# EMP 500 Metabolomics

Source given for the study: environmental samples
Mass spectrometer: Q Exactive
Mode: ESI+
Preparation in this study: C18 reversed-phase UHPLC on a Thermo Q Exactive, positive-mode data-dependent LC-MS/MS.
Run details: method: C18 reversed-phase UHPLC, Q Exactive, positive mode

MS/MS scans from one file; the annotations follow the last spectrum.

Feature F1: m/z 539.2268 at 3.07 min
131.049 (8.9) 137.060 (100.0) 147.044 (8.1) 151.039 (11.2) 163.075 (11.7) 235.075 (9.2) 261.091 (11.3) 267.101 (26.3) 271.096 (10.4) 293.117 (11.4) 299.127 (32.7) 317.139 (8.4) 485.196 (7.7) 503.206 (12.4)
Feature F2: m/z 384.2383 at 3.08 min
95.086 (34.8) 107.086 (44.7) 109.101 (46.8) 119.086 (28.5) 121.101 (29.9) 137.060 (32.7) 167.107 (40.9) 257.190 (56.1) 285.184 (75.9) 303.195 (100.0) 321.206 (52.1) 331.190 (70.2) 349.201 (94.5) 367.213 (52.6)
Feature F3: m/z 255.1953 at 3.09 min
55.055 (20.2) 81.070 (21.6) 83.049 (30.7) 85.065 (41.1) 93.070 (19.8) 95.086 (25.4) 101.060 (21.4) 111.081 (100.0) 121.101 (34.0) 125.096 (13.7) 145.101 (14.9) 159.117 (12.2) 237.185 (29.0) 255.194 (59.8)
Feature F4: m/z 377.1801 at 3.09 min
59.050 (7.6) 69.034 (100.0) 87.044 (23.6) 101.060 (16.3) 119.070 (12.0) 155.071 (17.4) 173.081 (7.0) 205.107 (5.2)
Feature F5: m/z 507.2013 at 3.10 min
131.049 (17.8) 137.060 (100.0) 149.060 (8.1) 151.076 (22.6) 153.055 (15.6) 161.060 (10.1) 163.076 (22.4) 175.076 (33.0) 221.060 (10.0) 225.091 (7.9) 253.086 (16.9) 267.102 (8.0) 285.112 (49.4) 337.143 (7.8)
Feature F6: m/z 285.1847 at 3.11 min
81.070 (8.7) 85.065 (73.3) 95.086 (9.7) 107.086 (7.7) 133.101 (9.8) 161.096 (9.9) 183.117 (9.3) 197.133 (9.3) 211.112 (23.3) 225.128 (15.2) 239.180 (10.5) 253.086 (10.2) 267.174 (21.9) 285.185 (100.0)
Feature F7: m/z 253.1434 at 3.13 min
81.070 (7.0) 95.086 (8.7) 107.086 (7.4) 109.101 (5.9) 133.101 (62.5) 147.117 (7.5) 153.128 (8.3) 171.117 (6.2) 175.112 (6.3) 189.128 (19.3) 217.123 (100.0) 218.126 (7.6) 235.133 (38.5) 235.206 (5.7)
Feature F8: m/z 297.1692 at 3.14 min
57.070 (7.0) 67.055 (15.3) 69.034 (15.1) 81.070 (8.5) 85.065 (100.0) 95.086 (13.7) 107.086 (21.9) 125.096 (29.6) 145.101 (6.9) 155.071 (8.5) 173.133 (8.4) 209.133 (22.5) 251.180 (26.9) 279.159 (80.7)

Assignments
F1 (539.2268): C30H35O9+; most likely C30H34O9 as [M+H]+. No structure assigned.
Peak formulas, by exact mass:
m/z 131.049 C9H7O+
m/z 137.060 C8H9O2+
m/z 147.044 C9H7O2+
m/z 151.039 C8H7O3+
m/z 163.075 C10H11O2+
m/z 235.075 C16H11O2+
m/z 261.091 C18H13O2+
m/z 267.101 C17H15O3+
m/z 271.096 C16H15O4+
m/z 293.117 C19H17O3+
m/z 299.127 C18H19O4+
m/z 317.139 C18H21O5+
m/z 485.196 C30H29O6+ (3 H2O lost)
m/z 503.206 C30H31O7+ (2 H2O lost)
F2 (384.2383): C20H34NO6+; most likely C20H30O6 as [M+NH4]+. No structure assigned.
Peak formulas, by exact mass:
m/z 95.086 C7H11+
m/z 107.086 C8H11+
m/z 109.101 C8H13+
m/z 119.086 C9H11+
m/z 137.060 C8H9O2+
m/z 167.107 C10H15O2+
m/z 257.190 C18H25O+
m/z 285.184 C19H25O2+ (CH9NO4 lost)
m/z 303.195 C19H27O3+ (CH7NO3 lost)
m/z 321.206 C19H29O4+ (CH5NO2 lost)
m/z 331.190 C20H27O4+ (2 H2O + NH3 lost)
m/z 349.201 C20H29O5+ (H2O + NH3 lost)
m/z 367.213 C20H31O6+ (NH3 lost)
F3 (255.1953): No annotation.
F4 (377.1801): Composition C17H29O9+; not identified further. Class: Carboxylic acids and derivatives.
Peak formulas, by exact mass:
m/z 59.050 C3H7O+
m/z 69.034 C4H5O+
m/z 87.044 C4H7O2+
m/z 101.060 C5H9O2+
m/z 119.070 C5H11O3+
m/z 155.071 C8H11O3+
m/z 173.081 C8H13O4+
m/z 205.107 C9H17O5+
F5 (507.2013): C29H31O8+; most likely C29H30O8 as [M+H]+. No structure assigned.
Peak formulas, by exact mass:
m/z 131.049 C9H7O+
m/z 137.060 C8H9O2+
m/z 149.060 C9H9O2+
m/z 151.076 C9H11O2+
m/z 153.055 C8H9O3+
m/z 161.060 C10H9O2+
m/z 163.076 C10H11O2+
m/z 175.076 C11H11O2+
m/z 221.060 C15H9O2+
m/z 225.091 C15H13O2+
m/z 253.086 C16H13O3+
m/z 267.102 C17H15O3+
m/z 285.112 C17H17O4+
m/z 337.143 C21H21O4+
F6 (285.1847): Composition C19H25O2+; not identified further. Possibly an in-source product of F2.
Peak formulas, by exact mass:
m/z 81.070 C6H9+
m/z 85.065 C5H9O+
m/z 95.086 C7H11+
m/z 107.086 C8H11+
m/z 161.096 C11H13O+
m/z 183.117 C14H15+
m/z 197.133 C15H17+ (C4H8O2 lost)
m/z 211.112 C15H15O+ (C4H10O lost)
m/z 225.128 C16H17O+ (C3H8O lost)
m/z 239.180 C18H23+ (CH2O2 lost)
m/z 267.174 C19H23O+ (H2O lost)
m/z 285.185 C19H25O2+ (precursor)
F7 (253.1434): C14H21O4+; most likely C14H20O4 as [M+H]+. No structure assigned.
Chance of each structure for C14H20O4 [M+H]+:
2-[3-(carboxymethyl)-1-adamantyl]acetic acid, O=C(O)CC12CC3CC(C1)CC(CC(=O)O)(C3)C2 (8%)
CC1CCC2CC(=O)OC3OC4(C)CCC1C23O4 (3%)
other (89%)
Peak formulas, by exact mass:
m/z 81.070 C6H9+
m/z 95.086 C7H11+
m/z 107.086 C8H11+
m/z 109.101 C8H13+
m/z 153.128 C10H17O+
m/z 171.117 C13H15+ (CH6O4 lost)
m/z 175.112 C12H15O+ (C2H6O3 lost)
m/z 189.128 C13H17O+ (CH2O2 + H2O lost)
m/z 217.123 C14H17O2+ (2 H2O lost)
m/z 235.133 C14H19O3+ (H2O lost)
F8 (297.1692): Composition C16H25O5+; not identified further.
Peak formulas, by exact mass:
m/z 57.070 C4H9+
m/z 67.055 C5H7+
m/z 69.034 C4H5O+
m/z 81.070 C6H9+
m/z 85.065 C5H9O+
m/z 95.086 C7H11+
m/z 107.086 C8H11+
m/z 125.096 C8H13O+
m/z 155.071 C8H11O3+
m/z 279.159 C16H23O4+ (H2O lost)
